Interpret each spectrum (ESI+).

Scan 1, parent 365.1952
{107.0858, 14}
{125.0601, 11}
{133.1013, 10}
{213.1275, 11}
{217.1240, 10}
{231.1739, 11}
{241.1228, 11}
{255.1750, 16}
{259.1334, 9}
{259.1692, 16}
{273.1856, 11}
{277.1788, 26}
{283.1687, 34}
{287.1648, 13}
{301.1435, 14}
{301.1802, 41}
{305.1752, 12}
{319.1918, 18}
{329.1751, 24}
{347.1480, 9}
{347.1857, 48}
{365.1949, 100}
The ion is C20H29O6+. (p = 1.00). It comes off at 7.7 min.
Peak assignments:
m/z 107.0858 C8H11+
m/z 125.0601 C7H9O2+
m/z 133.1013 C10H13+
m/z 213.1275 C15H17O+
m/z 231.1739 C16H23O+
m/z 255.1750 C18H23O+
m/z 259.1334 C16H19O3+
m/z 259.1692 C17H23O2+
m/z 273.1856 C18H25O2+ (C2H4O4 lost)
m/z 283.1687 C19H23O2+ (CH6O4 lost)
m/z 287.1648 C18H23O3+ (C2H6O3 lost)
m/z 301.1435 C18H21O4+ (C2H8O2 lost)
m/z 301.1802 C19H25O3+ (CH2O2 + H2O lost)
m/z 305.1752 C18H25O4+ (C2H4O2 lost)
m/z 319.1918 C19H27O4+ (CH2O2 lost)
m/z 329.1751 C20H25O4+ (2 H2O lost)
m/z 347.1857 C20H27O5+ (H2O lost)
m/z 365.1949 C20H29O6+ precursor

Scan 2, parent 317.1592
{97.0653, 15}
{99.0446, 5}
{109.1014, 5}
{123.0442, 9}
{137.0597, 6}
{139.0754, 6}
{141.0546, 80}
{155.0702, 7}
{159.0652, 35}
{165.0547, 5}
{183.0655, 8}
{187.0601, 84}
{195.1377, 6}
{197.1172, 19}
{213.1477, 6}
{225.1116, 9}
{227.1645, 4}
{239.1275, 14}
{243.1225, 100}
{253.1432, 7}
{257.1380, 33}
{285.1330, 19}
Ion C15H25O7+, likely [M+H]+ of C15H24O7; structure open. (p = 0.90). It comes off at 7.8 min.
Peak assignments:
m/z 97.0653 C6H9O+
m/z 99.0446 C5H7O2+
m/z 109.1014 C8H13+
m/z 123.0442 C7H7O2+
m/z 137.0597 C8H9O2+
m/z 139.0754 C8H11O2+
m/z 141.0546 C7H9O3+
m/z 155.0702 C8H11O3+
m/z 159.0652 C7H11O4+
m/z 165.0547 C9H9O3+
m/z 183.0655 C9H11O4+
m/z 187.0601 C8H11O5+
m/z 195.1377 C12H19O2+
m/z 197.1172 C11H17O3+
m/z 225.1116 C12H17O4+ (C3H8O3 lost)
m/z 227.1645 C13H23O3+ (C2H2O4 lost)
m/z 239.1275 C13H19O4+ (C2H6O3 lost)
m/z 243.1225 C12H19O5+ (C3H6O2 lost)
m/z 253.1432 C14H21O4+ (CH2O2 + H2O lost)
m/z 257.1380 C13H21O5+ (C2H4O2 lost)
m/z 285.1330 C14H21O6+ (CH4O lost)

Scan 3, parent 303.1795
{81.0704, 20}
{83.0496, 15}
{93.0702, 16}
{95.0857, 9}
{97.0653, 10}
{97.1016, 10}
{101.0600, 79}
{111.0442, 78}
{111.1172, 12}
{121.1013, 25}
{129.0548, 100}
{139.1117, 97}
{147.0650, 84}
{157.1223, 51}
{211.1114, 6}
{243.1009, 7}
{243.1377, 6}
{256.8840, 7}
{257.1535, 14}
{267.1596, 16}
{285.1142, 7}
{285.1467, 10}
The ion is C15H27O6+. (p = 1.00). It comes off at 7.9 min.
Peak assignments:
m/z 81.0704 C6H9+
m/z 83.0496 C5H7O+
m/z 93.0702 C7H9+
m/z 95.0857 C7H11+
m/z 97.0653 C6H9O+
m/z 97.1016 C7H13+
m/z 101.0600 C5H9O2+
m/z 111.0442 C6H7O2+
m/z 111.1172 C8H15+
m/z 121.1013 C9H13+
m/z 129.0548 C6H9O3+
m/z 139.1117 C9H15O+
m/z 147.0650 C6H11O4+
m/z 157.1223 C9H17O2+
m/z 267.1596 C15H23O4+ (2 H2O lost)

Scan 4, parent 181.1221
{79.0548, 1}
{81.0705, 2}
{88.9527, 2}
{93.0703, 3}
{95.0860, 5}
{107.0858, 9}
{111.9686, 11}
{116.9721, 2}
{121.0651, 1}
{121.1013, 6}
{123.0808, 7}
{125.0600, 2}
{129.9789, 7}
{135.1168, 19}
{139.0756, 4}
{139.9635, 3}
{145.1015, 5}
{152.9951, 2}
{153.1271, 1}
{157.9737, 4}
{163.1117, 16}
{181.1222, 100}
The ion is C11H17O2+. (p = 1.00). It comes off at 7.9 min.
Peak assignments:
m/z 79.0548 C6H7+
m/z 81.0705 C6H9+
m/z 93.0703 C7H9+ (C4H8O2 lost)
m/z 95.0860 C7H11+ (C4H6O2 lost)
m/z 107.0858 C8H11+ (C3H6O2 lost)
m/z 121.0651 C8H9O+ (C3H8O lost)
m/z 121.1013 C9H13+ (C2H4O2 lost)
m/z 123.0808 C8H11O+ (C3H6O lost)
m/z 125.0600 C7H9O2+ (C4H8 lost)
m/z 135.1168 C10H15+ (CH2O2 lost)
m/z 139.0756 C8H11O2+ (C3H6 lost)
m/z 145.1015 C11H13+ (2 H2O lost)
m/z 153.1271 C10H17O+ (CO lost)
m/z 163.1117 C11H15O+ (H2O lost)
m/z 181.1222 C11H17O2+ precursor
Chance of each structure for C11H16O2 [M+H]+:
Dihydroactinidiolide, CC1(C)CCCC2(C)OC(=O)C=C12: 0.34
none of these: 0.66

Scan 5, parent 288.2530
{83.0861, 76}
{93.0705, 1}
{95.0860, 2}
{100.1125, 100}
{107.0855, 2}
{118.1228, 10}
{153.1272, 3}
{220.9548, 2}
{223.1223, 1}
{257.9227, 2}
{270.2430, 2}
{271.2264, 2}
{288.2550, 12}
Ion C16H34NO3+, likely [M+H]+ of C16H33NO3; structure open. (p = 0.96). It comes off at 7.9 min.
Peak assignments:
m/z 83.0861 C6H11+
m/z 100.1125 C6H14N+
m/z 118.1228 C6H16NO+
m/z 288.2550 C16H34NO3+ precursor
Chance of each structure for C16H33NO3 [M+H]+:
NCCCCCCOC(=O)CCCCCCCCCO (in silico): 0.08
O=C(CCCCCCCCCO)NCCCCCCO (in silico): 0.03
none of these: 0.89

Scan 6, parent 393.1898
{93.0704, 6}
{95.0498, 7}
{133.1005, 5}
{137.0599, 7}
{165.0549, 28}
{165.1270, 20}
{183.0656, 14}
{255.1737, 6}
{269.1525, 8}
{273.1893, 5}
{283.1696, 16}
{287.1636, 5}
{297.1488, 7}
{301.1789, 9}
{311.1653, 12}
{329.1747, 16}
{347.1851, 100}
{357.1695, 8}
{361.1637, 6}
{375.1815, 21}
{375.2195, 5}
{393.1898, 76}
Ion C21H29O7+, likely [M+H]+ of C21H28O7; structure open. (p = 0.84). It comes off at 7.9 min.
Peak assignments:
m/z 93.0704 C7H9+
m/z 95.0498 C6H7O+
m/z 133.1005 C10H13+
m/z 137.0599 C8H9O2+
m/z 165.0549 C9H9O3+
m/z 165.1270 C11H17O+
m/z 183.0656 C9H11O4+
m/z 255.1737 C18H23O+
m/z 283.1696 C19H23O2+
m/z 287.1636 C18H23O3+
m/z 297.1488 C19H21O3+ (C2H8O4 lost)
m/z 311.1653 C20H23O3+ (CH6O4 lost)
m/z 329.1747 C20H25O4+ (CH2O2 + H2O lost)
m/z 347.1851 C20H27O5+ (CH2O2 lost)
m/z 357.1695 C21H25O5+ (2 H2O lost)
m/z 361.1637 C20H25O6+ (CH4O lost)
m/z 375.1815 C21H27O6+ (H2O lost)
m/z 393.1898 C21H29O7+ precursor

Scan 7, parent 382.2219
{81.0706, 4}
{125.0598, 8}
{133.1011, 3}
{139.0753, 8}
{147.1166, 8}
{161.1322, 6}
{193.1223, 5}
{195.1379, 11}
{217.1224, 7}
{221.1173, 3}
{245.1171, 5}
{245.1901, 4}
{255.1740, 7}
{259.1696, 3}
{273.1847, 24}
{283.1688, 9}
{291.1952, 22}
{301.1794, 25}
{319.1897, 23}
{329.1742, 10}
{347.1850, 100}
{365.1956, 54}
Ion C20H32NO6+, likely [M+NH4]+ of C20H28O6; structure open. (p = 0.99). It comes off at 8.0 min.
Peak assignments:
m/z 125.0598 C7H9O2+
m/z 139.0753 C8H11O2+
m/z 147.1166 C11H15+
m/z 161.1322 C12H17+
m/z 193.1223 C12H17O2+
m/z 195.1379 C12H19O2+
m/z 217.1224 C14H17O2+
m/z 245.1901 C17H25O+
m/z 255.1740 C18H23O+
m/z 273.1847 C18H25O2+
m/z 283.1688 C19H23O2+ (CH9NO4 lost)
m/z 291.1952 C18H27O3+ (C2H5NO3 lost)
m/z 301.1794 C19H25O3+ (CH7NO3 lost)
m/z 319.1897 C19H27O4+ (CH5NO2 lost)
m/z 329.1742 C20H25O4+ (2 H2O + NH3 lost)
m/z 347.1850 C20H27O5+ (H2O + NH3 lost)
m/z 365.1956 C20H29O6+ (NH3 lost)

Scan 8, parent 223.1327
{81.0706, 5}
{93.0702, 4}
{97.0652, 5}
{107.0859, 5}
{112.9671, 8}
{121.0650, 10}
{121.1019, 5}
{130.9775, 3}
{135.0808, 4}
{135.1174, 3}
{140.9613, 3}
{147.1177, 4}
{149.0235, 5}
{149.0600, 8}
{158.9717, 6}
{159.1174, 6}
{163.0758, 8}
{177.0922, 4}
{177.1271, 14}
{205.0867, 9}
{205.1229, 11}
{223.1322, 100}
The ion is C13H19O3+. (p = 0.98). It comes off at 8.1 min.
Peak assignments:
m/z 81.0706 C6H9+
m/z 93.0702 C7H9+
m/z 97.0652 C6H9O+
m/z 107.0859 C8H11+
m/z 121.0650 C8H9O+
m/z 121.1019 C9H13+
m/z 135.0808 C9H11O+ (C4H8O2 lost)
m/z 135.1174 C10H15+ (C3H4O3 lost)
m/z 147.1177 C11H15+ (C2H4O3 lost)
m/z 149.0600 C9H9O2+ (C4H10O lost)
m/z 159.1174 C12H15+ (CH2O2 + H2O lost)
m/z 163.0758 C10H11O2+ (C3H8O lost)
m/z 177.1271 C12H17O+ (CH2O2 lost)
m/z 205.1229 C13H17O2+ (H2O lost)
m/z 223.1322 C13H19O3+ precursor

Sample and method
Source given for the study: environmental samples
Acquired on: Q Exactive
Preparation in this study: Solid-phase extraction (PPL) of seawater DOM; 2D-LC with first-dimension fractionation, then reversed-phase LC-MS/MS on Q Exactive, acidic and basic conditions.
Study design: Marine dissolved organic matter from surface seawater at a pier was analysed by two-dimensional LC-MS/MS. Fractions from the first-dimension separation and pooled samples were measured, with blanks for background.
Method: acidic mobile phase
Material: seawater dissolved organic matter
Setting: surface seawater, pier
Study: 2D-DOM I
Accession: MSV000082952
